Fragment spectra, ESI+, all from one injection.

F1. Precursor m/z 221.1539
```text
1) 221.1539		1.00 C14H21O2+ (precursor)
2) 193.1589		0.39 C13H21O+
3) 165.0912		0.36 C10H13O2+
4) 153.0912		0.29 C9H13O2+
5) 203.1434		0.12 C14H19O+
6) 107.0856		0.10 C8H11+
7) 179.1432		0.08 C12H19O+
8) 119.0856		0.06 C9H11+
9) 147.0805		0.06 C10H11O+
10) 185.1326		0.05 C14H17+
11) 95.0856		0.04 C7H11+
12) 109.1013		0.04 C8H13+
13) 135.0805		0.04 C9H11O+
14) 123.0805		0.04 C8H11O+
```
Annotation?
Ion formula C14H21O2+; adduct and structure open. Estimated probability 1.00. RT 10.5 min.

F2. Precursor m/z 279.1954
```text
1) 247.1695		1.00 C16H23O2+
2) 219.1748		0.54 C15H23O+
3) 135.0805		0.17 C9H11O+
4) 191.1432		0.12 C13H19O+
5) 201.1640		0.11
6) 145.1013		0.11 C11H13+
7) 137.0598		0.09
8) 93.0700		0.09 C7H9+
9) 81.0702		0.09 C6H9+
10) 107.0857		0.09 C8H11+
11) 187.1484		0.08
12) 95.0856		0.08 C7H11+
13) 151.0754		0.08 C9H11O2+
14) 159.1170		0.08 C12H15+
```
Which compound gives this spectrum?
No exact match. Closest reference: Canangalia H, COC(=O)C=C(C)CCC1C(C)(O)CCC(O)C1(C)C ([M+H-2H2O]+ 249.1849), shifted by +30.0106 (+CH2O). That gives C17H27O3+. The formula is firmer than the structure. RT 10.5 min.

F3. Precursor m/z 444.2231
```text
1) 349.1650		1.00 C19H25O6+
2) 377.1600		0.99 C20H25O7+
3) 317.1385		0.88 C18H21O5+
4) 395.1327		0.82
5) 395.1709		0.77 C20H27O8+
6) 331.1540		0.71 C19H23O5+
7) 299.1273		0.68 C18H19O4+
8) 409.1917		0.68
9) 349.1277		0.67 C18H21O7+
10) 335.1491		0.66 C18H23O6+
11) 271.1328		0.62
12) 99.0441		0.60 C5H7O2+
13) 257.1174		0.60
14) 289.1433		0.59
```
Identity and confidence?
Likely formula C21H30O9 ([M+NH4]+, ion C21H34NO9+). Estimated probability 0.97. RT 7.4 min.

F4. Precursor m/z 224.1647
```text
1) 224.1647		1.00 C13H22NO2+ (precursor)
2) 206.1541		0.63 C13H20NO+
3) 164.1069		0.20 C10H14NO+
4) 178.1227		0.04 C11H16NO+
5) 152.1070		0.04 C9H14NO+
6) 163.0993		0.03
```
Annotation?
Likely formula C13H21NO2 ([M+H]+, ion C13H22NO2+). Estimated probability 0.86. RT 8.0 min.

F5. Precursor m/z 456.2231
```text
1) 361.1646		1.00 C20H25O6+
2) 389.1592		0.99 C21H25O7+
3) 407.1752		0.95
4) 421.1871		0.90 C22H29O8+
5) 329.1382		0.75 C19H21O5+
6) 301.1429		0.70
7) 343.1538		0.66 C20H23O5+
8) 311.1277		0.58 C19H19O4+
9) 117.0549		0.53 C5H9O3+
10) 287.1274		0.52
11) 379.1777		0.51
12) 347.1490		0.50 C19H23O6+
13) 447.3478		0.48
14) 269.1172		0.48
```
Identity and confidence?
Likely formula C22H30O9 ([M+NH4]+, ion C22H34NO9+). Estimated probability 0.95. RT 7.7 min.

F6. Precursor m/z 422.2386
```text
1) 201.1121		1.00 C10H17O4+
2) 245.1383		0.55 C12H21O5+
3) 111.0440		0.45 C6H7O2+
4) 387.2015		0.14 C19H31O8+
5) 187.0965		0.12 C9H15O4+
6) 143.0703		0.11 C7H11O3+
7) 129.0546		0.11 C6H9O3+
8) 169.0860		0.10 C9H13O3+
9) 115.0753		0.07 C6H11O2+
10) 101.0597		0.06 C5H9O2+
11) 83.0492		0.05 C5H7O+
```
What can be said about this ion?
Likely formula C19H32O9 ([M+NH4]+, ion C19H36NO9+). Estimated probability 0.98. RT 8.1 min.

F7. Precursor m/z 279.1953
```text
1) 247.1693		1.00 C16H23O2+
2) 201.1638		0.24 C15H21+
3) 145.1012		0.22 C11H13+
4) 159.1169		0.20 C12H15+
5) 191.1067		0.14 C12H15O2+
6) 205.1225		0.09 C13H17O2+
7) 219.1745		0.06 C15H23O+
8) 279.1974		0.04 C17H27O3+ (precursor)
```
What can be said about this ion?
Ion formula C17H27O3+; adduct and structure open. Estimated probability 1.00. RT 10.3 min.

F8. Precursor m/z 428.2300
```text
1) 115.0754		1.00 C6H11O2+
2) 131.0704		0.33 C6H11O3+
3) 379.1753		0.23 C20H27O7+
4) 361.1647		0.20 C20H25O6+
5) 301.1433		0.14 C18H21O4+
6) 333.1691		0.13 C19H25O5+
7) 319.1538		0.12 C18H23O5+
8) 315.1595		0.12 C19H23O4+
9) 393.1954		0.11
10) 379.1369		0.10
11) 273.1485		0.10
12) 347.1487		0.10 C19H23O6+
13) 329.1385		0.10 C19H21O5+
14) 255.1378		0.09
```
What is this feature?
Likely formula C21H30O8 ([M+NH4]+, ion C21H34NO8+). Estimated probability 0.91. RT 8.3 min.

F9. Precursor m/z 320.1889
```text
1) 143.0890		1.00 C8H15S+
2) 153.1275		0.89 C10H17O+
3) 135.1168		0.65 C10H15+
4) 185.1537		0.35 C11H21O2+
5) 303.1616		0.31
6) 107.0855		0.20 C8H11+
7) 185.0995		0.20 C10H17OS+
8) 97.0648		0.18 C6H9O+
9) 320.1899		0.16 C15H30NO4S+ (precursor)
10) 95.0855		0.14 C7H11+
11) 93.0700		0.13 C7H9+
12) 157.1046		0.12 C9H17S+
13) 81.0701		0.11 C6H9+
14) 83.0857		0.09 C6H11+
```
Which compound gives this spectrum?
Ion formula C15H30NO4S+; adduct and structure open. Estimated probability 0.91. RT 8.1 min.

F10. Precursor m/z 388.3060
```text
1) 99.0441		1.00 C5H7O2+
2) 388.3064		0.47 C21H42NO5+ (precursor)
3) 85.0286		0.14 C4H5O2+
4) 329.2322		0.04 C18H33O5+
```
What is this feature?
Ion formula C21H42NO5+; adduct and structure open. Estimated probability 0.99. RT 7.5 min.

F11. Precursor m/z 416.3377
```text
1) 99.0442		1.00 C5H7O2+
2) 416.3381		0.58 C23H46NO5+ (precursor)
3) 85.0287		0.21 C4H5O2+
4) 367.1775		0.19
5) 113.0598		0.12 C6H9O2+
6) 289.1436		0.10
7) 335.1499		0.09
8) 321.1708		0.08
9) 263.1642		0.08
10) 349.1656		0.08
11) 317.1390		0.07
12) 307.1543		0.07
13) 261.1489		0.07
14) 229.1220		0.06
```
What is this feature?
Ion formula C23H46NO5+; adduct and structure open. Estimated probability 0.91. RT 8.8 min.

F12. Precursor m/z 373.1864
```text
1) 187.0966		1.00 C9H15O4+
2) 111.0441		0.67 C6H7O2+
3) 129.0547		0.34 C6H9O3+
4) 373.1866		0.32 C18H29O8+ (precursor)
5) 101.0598		0.26 C5H9O2+
6) 169.0861		0.19 C9H13O3+
7) 83.0493		0.14 C5H7O+
8) 227.1280		0.11 C12H19O4+
9) 147.0653		0.08 C6H11O4+
10) 245.1383		0.06 C12H21O5+
```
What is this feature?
Ion formula C18H29O8+; adduct and structure open. Estimated probability 0.96. RT 9.0 min.

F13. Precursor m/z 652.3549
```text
1) 245.1385		1.00 C12H21O5+
2) 187.0967		0.71 C9H15O4+
3) 111.0442		0.51 C6H7O2+
4) 373.1862		0.27 C18H29O8+
5) 431.2280		0.23 C21H35O9+
6) 169.0861		0.23 C9H13O3+
7) 129.0547		0.22 C6H9O3+
8) 227.1281		0.19 C12H19O4+
9) 617.3175		0.16 C30H49O13+
10) 101.0598		0.14 C5H9O2+
11) 559.2756		0.12 C27H43O12+
12) 83.0493		0.08 C5H7O+
13) 147.0653		0.06 C6H11O4+
```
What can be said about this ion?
Likely formula C30H50O14 ([M+NH4]+, ion C30H54NO14+). Estimated probability 0.92. RT 9.0 min.

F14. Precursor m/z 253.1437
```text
1) 137.0599		1.00 C8H9O2+
2) 221.1177		0.31 C13H17O3+
3) 175.1120		0.19 C12H15O+
4) 203.1069		0.14 C13H15O2+
5) 125.0599		0.11 C7H9O2+
6) 239.1281		0.10 C13H19O4+
7) 95.0856		0.09 C7H11+
8) 193.1227		0.07 C12H17O2+
9) 193.1420		0.05
10) 81.0701		0.05 C6H9+
11) 161.0963		0.05 C11H13O+
12) 109.0650		0.04 C7H9O+
```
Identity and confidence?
Likely formula C14H20O4 ([M+H]+, ion C14H21O4+). Estimated probability 0.72. RT 9.4 min.

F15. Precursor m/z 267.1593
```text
1) 267.1595		1.00 C15H23O4+ (precursor)
2) 235.1332		0.99 C14H19O3+
3) 179.1068		0.81 C11H15O2+
4) 137.0600		0.80 C8H9O2+
5) 207.1380		0.65 C13H19O2+
6) 249.1487		0.57 C15H21O3+
7) 189.1276		0.54 C13H17O+
8) 217.1227		0.53 C14H17O2+
9) 119.0857		0.51 C9H11+
10) 133.1013		0.50 C10H13+
11) 175.1119		0.49 C12H15O+
12) 147.1171		0.47 C11H15+
13) 81.0702		0.44 C6H9+
14) 107.0857		0.43 C8H11+
```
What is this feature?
Ion formula C15H23O4+; adduct and structure open. Estimated probability 0.99. RT 9.3 min.

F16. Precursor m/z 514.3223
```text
1) 117.0547		1.00 C5H9O3+
2) 155.1068		0.58 C9H15O2+
3) 143.1068		0.28 C8H15O2+
4) 111.0806		0.16 C7H11O+
5) 99.0442		0.14 C5H7O2+
6) 83.0857		0.14 C6H11+
7) 161.0811		0.11 C7H13O4+
8) 514.3198		0.05 C23H48NO11+ (precursor)
9) 89.0598		0.05 C4H9O2+
10) 87.0442		0.05 C4H7O2+
11) 133.0858		0.04 C6H13O3+
```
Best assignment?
Likely formula C23H44O11 ([M+NH4]+, ion C23H48NO11+). Estimated probability 0.97. RT 8.1 min.

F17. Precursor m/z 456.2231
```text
1) 117.0548		1.00 C5H9O3+
2) 329.1383		0.72 C19H21O5+
3) 361.1655		0.66 C20H25O6+
4) 407.1755		0.65
5) 389.1612		0.58
6) 343.1540		0.54 C20H23O5+
7) 421.1892		0.53
8) 301.1432		0.47
9) 129.0912		0.46 C7H13O2+
10) 347.1491		0.44 C19H23O6+
11) 407.1210		0.42
12) 287.1277		0.40
13) 315.1587		0.38 C19H23O4+
14) 379.1795		0.35
```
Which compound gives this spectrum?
Likely formula C22H30O9 ([M+NH4]+, ion C22H34NO9+). Estimated probability 0.96. RT 7.4 min.

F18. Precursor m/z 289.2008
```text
1) 221.1537		1.00 C14H21O2+
2) 193.1588		0.34 C13H21O+
3) 177.1274		0.25 C12H17O+
4) 81.0701		0.20 C6H9+
5) 99.0804		0.19 C6H11O+
6) 143.0703		0.19 C7H11O3+
7) 253.1802		0.17 C15H25O3+
8) 239.1642		0.16 C14H23O3+
9) 141.0910		0.16 C8H13O2+
10) 95.0855		0.15 C7H11+
11) 113.0961		0.12 C7H13O+
12) 175.1484		0.12 C13H19+
13) 111.0441		0.11 C6H7O2+
14) 123.0805		0.10 C8H11O+
```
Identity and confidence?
Likely formula C15H28O5 ([M+H]+, ion C15H29O5+). Estimated probability 0.98. RT 7.6 min.

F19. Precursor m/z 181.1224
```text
1) 107.0855		1.00 C8H11+
2) 121.1011		0.94 C9H13+
3) 149.0961		0.48 C10H13O+
4) 105.0699		0.22 C8H9+
5) 93.0699		0.19 C7H9+
6) 79.0544		0.12 C6H7+
7) 181.1221		0.07 C11H17O2+ (precursor)
8) 131.0855		0.06 C10H11+
```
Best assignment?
Ion formula C11H17O2+; adduct and structure open. Estimated probability 1.00. RT 7.5 min.

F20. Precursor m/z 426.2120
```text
1) 377.1601		1.00 C20H25O7+
2) 331.1540		0.91 C19H23O5+
3) 391.1753		0.82 C21H27O7+
4) 359.1490		0.70 C20H23O6+
5) 409.1884		0.63
6) 313.1431		0.61 C19H21O4+
7) 299.1276		0.52 C18H19O4+
8) 317.1386		0.49 C18H21O5+
9) 285.1483		0.47 C18H21O3+
10) 363.1807		0.46 C20H27O6+
11) 271.1328		0.42
12) 303.1587		0.38 C18H23O4+
13) 349.1654		0.37 C19H25O6+
14) 243.1376		0.35 C16H19O2+
```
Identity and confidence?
Likely formula C21H28O8 ([M+NH4]+, ion C21H32NO8+). Estimated probability 0.93. RT 7.7 min.

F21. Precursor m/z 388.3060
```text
1) 85.0286		1.00 C4H5O2+
2) 388.3062		0.71 C21H42NO5+ (precursor)
3) 311.2214		0.12 C18H31O4+
4) 209.1902		0.04 C14H25O+
5) 191.1794		0.04 C14H23+
```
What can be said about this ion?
Lipid: CAR 14:0;O (C21H41NO5, [M+H]+). Only the carbons, unsaturation and extra oxygens of the chain are known. RT 7.9 min.

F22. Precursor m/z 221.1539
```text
1) 221.1538		1.00 C14H21O2+ (precursor)
2) 161.1326		0.53 C12H17+
3) 119.0857		0.38 C9H11+
4) 161.0962		0.28 C11H13O+
5) 105.0700		0.27 C8H9+
6) 137.0961		0.25 C9H13O+
7) 133.1013		0.25 C10H13+
8) 203.1432		0.25 C14H19O+
9) 193.1589		0.21 C13H21O+
10) 93.0699		0.21 C7H9+
11) 175.1482		0.19 C13H19+
12) 95.0856		0.17 C7H11+
13) 177.1273		0.17 C12H17O+
14) 147.0805		0.17 C10H11O+
```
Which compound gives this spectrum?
Ion formula C14H21O2+; adduct and structure open. Estimated probability 1.00. RT 9.9 min.

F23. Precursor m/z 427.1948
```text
1) 427.1944		1.00 C19H32NaO9+ (precursor)
2) 227.0891		0.28 C9H16NaO5+
3) 267.1201		0.16 C12H20NaO5+
4) 111.0441		0.12 C6H7O2+
5) 201.1120		0.12 C10H17O4+
6) 183.0629		0.10 C7H12NaO4+
7) 245.1382		0.06 C12H21O5+
8) 129.0546		0.05 C6H9O3+
9) 223.0942		0.04 C10H16NaO4+
10) 143.0703		0.03 C7H11O3+
11) 169.0860		0.03 C9H13O3+
12) 187.0965		0.02 C9H15O4+
13) 101.0598		0.02 C5H9O2+
14) 115.0754		0.02 C6H11O2+
```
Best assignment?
Likely formula C19H32O9 ([M+Na]+, ion C19H32NaO9+). Estimated probability 0.97. RT 8.1 min.

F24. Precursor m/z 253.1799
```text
1) 159.1169		1.00 C12H15+
2) 173.1326		0.91 C13H17+
3) 199.1482		0.54 C15H19+
4) 217.1589		0.54 C15H21O+
5) 221.1536		0.47 C14H21O2+
6) 119.0856		0.46 C9H11+
7) 253.1783		0.45 C15H25O3+ (precursor)
8) 133.1012		0.40 C10H13+
9) 177.1274		0.40 C12H17O+
10) 157.1013		0.39 C12H13+
11) 235.1693		0.35 C15H23O2+
12) 147.1169		0.32 C11H15+
13) 161.0962		0.30
14) 143.0856		0.26
```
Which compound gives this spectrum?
Ion formula C15H25O3+; adduct and structure open. Estimated probability 1.00. RT 7.6 min.

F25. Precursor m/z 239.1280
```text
1) 179.1068		1.00 C11H15O2+
2) 114.1279		0.62
3) 123.0442		0.54 C7H7O2+
4) 239.1275		0.43 C13H19O4+ (precursor)
5) 83.0857		0.18 C6H11+
6) 81.0337		0.14 C5H5O+
7) 140.1071		0.13
8) 207.1017		0.12 C12H15O3+
9) 131.0857		0.09 C10H11+
10) 161.1326		0.08 C12H17+
11) 207.1384		0.08
12) 119.0857		0.07 C9H11+
13) 165.1277		0.07 C11H17O+
14) 159.0807		0.06 C11H11O+
```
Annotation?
Likely formula C13H18O4 ([M+H]+, ion C13H19O4+). Estimated probability 0.96. RT 9.5 min.

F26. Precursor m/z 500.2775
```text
1) 359.2589		1.00 C23H35O3+
2) 95.0856		0.51 C7H11+
3) 93.0700		0.48 C7H9+
4) 81.0701		0.42 C6H9+
5) 119.0857		0.42 C9H11+
6) 91.0544		0.35 C7H7+
7) 131.0857		0.35 C10H11+
8) 107.0856		0.34 C8H11+
9) 105.0699		0.33 C8H9+
10) 133.1011		0.32 C10H13+
11) 79.0544		0.32 C6H7+
12) 145.1013		0.29 C11H13+
13) 159.1169		0.26 C12H15+
14) 109.1013		0.25 C8H13+
```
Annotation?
lysophosphatidylethanolamine; LPE 20:5; C25H42NO7P; [M+H]+. RT 9.8 min.

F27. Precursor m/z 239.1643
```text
1) 221.1536		1.00 C14H21O2+
2) 179.1067		0.82 C11H15O2+
3) 133.1011		0.81 C10H13+
4) 161.0962		0.79 C11H13O+
5) 119.0855		0.73 C9H11+
6) 105.0335		0.70 C7H5O+
7) 207.1018		0.67
8) 193.1583		0.66 C13H21O+
9) 165.0909		0.59 C10H13O2+
10) 163.0755		0.53
11) 95.0855		0.52 C7H11+
12) 239.1649		0.47 C14H23O3+ (precursor)
13) 105.0700		0.46 C8H9+
14) 147.0805		0.42
```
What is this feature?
Likely formula C14H22O3 ([M+H]+, ion C14H23O3+). Estimated probability 0.87. RT 8.0 min.

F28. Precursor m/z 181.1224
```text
1) 181.1224		1.00 C11H17O2+ (precursor)
2) 135.1169		0.20 C10H15+
3) 107.0856		0.20 C8H11+
4) 121.1012		0.19 C9H13+
5) 163.1119		0.18 C11H15O+
6) 149.0962		0.09 C10H13O+
7) 93.0699		0.08 C7H9+
8) 121.0649		0.06 C8H9O+
9) 145.1013		0.06 C11H13+
10) 95.0855		0.06 C7H11+
11) 139.0390		0.05
12) 125.0599		0.04 C7H9O2+
13) 139.0755		0.04 C8H11O2+
14) 95.0492		0.03 C6H7O+
```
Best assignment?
Ion formula C11H17O2+; adduct and structure open. Class: Benzofurans. Estimated probability 1.00. RT 7.9 min.

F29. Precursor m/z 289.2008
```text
1) 221.1538		1.00 C14H21O2+
2) 193.1587		0.35 C13H21O+
3) 113.0961		0.24 C7H13O+
4) 81.0701		0.18 C6H9+
5) 85.1013		0.17 C6H13+
6) 253.1798		0.17 C15H25O3+
7) 129.0546		0.16 C6H9O3+
8) 177.1274		0.15 C12H17O+
9) 141.0910		0.14 C8H13O2+
10) 95.0855		0.13 C7H11+
11) 99.0805		0.12 C6H11O+
12) 111.0441		0.11 C6H7O2+
13) 239.1643		0.10 C14H23O3+
14) 137.0597		0.09 C8H9O2+
```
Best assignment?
Likely formula C15H28O5 ([M+H]+, ion C15H29O5+). Estimated probability 1.00. RT 8.0 min.

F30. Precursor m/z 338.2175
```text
1) 173.0810		1.00 C8H13O4+
2) 131.1067		0.67 C7H15O2+
3) 115.0390		0.39 C5H7O3+
4) 117.0547		0.06 C5H9O3+
5) 189.1486		0.05 C10H21O3+
6) 87.0441		0.05 C4H7O2+
```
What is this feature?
Likely formula C15H28O7 ([M+NH4]+, ion C15H32NO7+). Estimated probability 0.96. RT 7.8 min.

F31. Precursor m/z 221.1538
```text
1) 161.0962		1.00 C11H13O+
2) 221.1531		0.94 C14H21O2+ (precursor)
3) 193.1586		0.75 C13H21O+
4) 133.1012		0.73 C10H13+
5) 119.0856		0.60 C9H11+
6) 165.0911		0.59 C10H13O2+
7) 161.0598		0.58
8) 189.0911		0.46
9) 147.0805		0.44 C10H11O+
10) 161.1326		0.38 C12H17+
11) 147.1169		0.36 C11H15+
12) 105.0699		0.36 C8H9+
13) 175.1484		0.28 C13H19+
14) 123.0803		0.26 C8H11O+
```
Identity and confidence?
Ion formula C14H21O2+; adduct and structure open. Estimated probability 1.00. RT 8.0 min.

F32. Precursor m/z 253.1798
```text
1) 221.1538		1.00 C14H21O2+
2) 177.1275		0.69 C12H17O+
3) 193.1587		0.48 C13H21O+
4) 99.0805		0.26 C6H11O+
5) 119.0856		0.18 C9H11+
6) 253.1790		0.15 C15H25O3+ (precursor)
7) 137.0962		0.13 C9H13O+
8) 123.0805		0.13 C8H11O+
9) 133.1012		0.12 C10H13+
10) 175.1482		0.12 C13H19+
11) 105.0699		0.11 C8H9+
12) 95.0856		0.11 C7H11+
13) 159.1169		0.10 C12H15+
14) 93.0699		0.08 C7H9+
```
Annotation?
Ion formula C15H25O3+; adduct and structure open. Estimated probability 1.00. RT 7.9 min.

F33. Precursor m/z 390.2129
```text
1) 187.0965		1.00 C9H15O4+
2) 373.1861		0.85 C18H29O8+
3) 111.0441		0.53 C6H7O2+
4) 129.0546		0.24 C6H9O3+
5) 169.0860		0.18 C9H13O3+
6) 101.0598		0.17 C5H9O2+
7) 227.1280		0.12 C12H19O4+
8) 245.1384		0.09 C12H21O5+
9) 83.0493		0.09 C5H7O+
10) 147.0652		0.06 C6H11O4+
```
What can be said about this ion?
Ion formula C18H32NO8+; adduct and structure open. Class: Carboxylic acids and derivatives. Estimated probability 1.00. RT 9.0 min.

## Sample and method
Source given for the study: environmental samples
Acquired on: Q Exactive
Preparation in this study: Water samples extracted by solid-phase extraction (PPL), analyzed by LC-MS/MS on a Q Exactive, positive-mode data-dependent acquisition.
Extract: solid-phase extraction (PPL)
Setting: coral reef, Moorea
Material: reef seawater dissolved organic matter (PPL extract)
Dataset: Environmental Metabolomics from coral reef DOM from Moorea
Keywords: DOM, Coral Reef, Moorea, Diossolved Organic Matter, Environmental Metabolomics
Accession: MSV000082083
